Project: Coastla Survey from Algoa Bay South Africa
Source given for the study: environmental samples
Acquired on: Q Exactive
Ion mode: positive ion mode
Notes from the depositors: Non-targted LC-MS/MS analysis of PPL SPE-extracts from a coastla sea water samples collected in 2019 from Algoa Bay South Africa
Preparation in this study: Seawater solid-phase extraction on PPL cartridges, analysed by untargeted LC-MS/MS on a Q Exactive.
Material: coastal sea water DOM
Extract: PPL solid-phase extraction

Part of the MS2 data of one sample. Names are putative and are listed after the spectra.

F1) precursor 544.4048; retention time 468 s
101.0967  5 [C6H13O+], 103.0756  9 [C5H11O2+], 115.0758  12 [C6H11O2+], 117.0913  100 [C6H13O2+], 161.1169  4 [C8H17O3+], 175.1329  37 [C9H19O3+], 233.1746  12 [C12H25O4+], 527.3789  4 [C26H55O10+ (NH3 lost)]
F2) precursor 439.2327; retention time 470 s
87.0446  28 [C4H7O2+], 93.0706  8 [C7H9+], 103.0393  60 [C4H7O3+], 109.0654  7 [C7H9O+], 131.0703  10 [C6H11O3+], 135.0444  9 [C8H7O2+], 145.1003  7, 147.0441  100 [C9H7O2+], 159.0443  7 [C10H7O2+], 161.0596  19 [C10H9O2+], 171.0815  7 [C12H11O+], 185.0958  7 [C13H13O+], 185.1319  7, 213.1279  16 [C15H17O+], 223.0962  12 [C12H15O4+], 231.1381  71 [C15H19O2+], 243.1387  7 [C16H19O2+ (C7H16O6 lost)], 245.1541  20 [C16H21O2+ (C7H14O6 lost)], 275.1633  32, 307.1906  61 [C18H27O4+ (C5H8O4 lost)], 393.2263  49, 421.2023  7
F3) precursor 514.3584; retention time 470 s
103.0758  14 [C5H11O2+], 117.0913  10 [C6H13O2+], 131.0704  100 [C6H11O3+]

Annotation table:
F1 (544.4048): Ion C26H58NO10+, likely [M+NH4]+ of C26H54O10; structure open. (p = 0.98).
Possible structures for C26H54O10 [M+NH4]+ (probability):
CC(O)COC(C)COC(C)COC(C)COC(C)COC(C)COC(C)COC(C)COCCO (in silico), p=0.10
CC(CO)OCC(C)OCC(C)OCC(C)OCC(C)OCC(C)OCC(C)OCC(C)OCCO (in silico), p=0.05
something else, p=0.85
F2 (439.2327): The ion is C23H35O8+. (p = 0.95)
F3 (514.3584): Ion C24H52NO10+, likely [M+NH4]+ of C24H48O10; structure open.
Possible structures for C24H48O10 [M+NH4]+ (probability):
CC(O)COC(C)COC(C)COC(C)COC(C)COC(C)COC(C)COC(C)C(=O)O (in silico), p=0.13
CC(O)COC(C)COC(C)COC(C)COC(C)COC(C)COC(C)COCCC(=O)O, p=0.10
CC(O)COC(C)COC(C)COC(C)C(=O)OC(C)COC(C)COC(C)COC(C)CO, p=0.04
something else, p=0.73
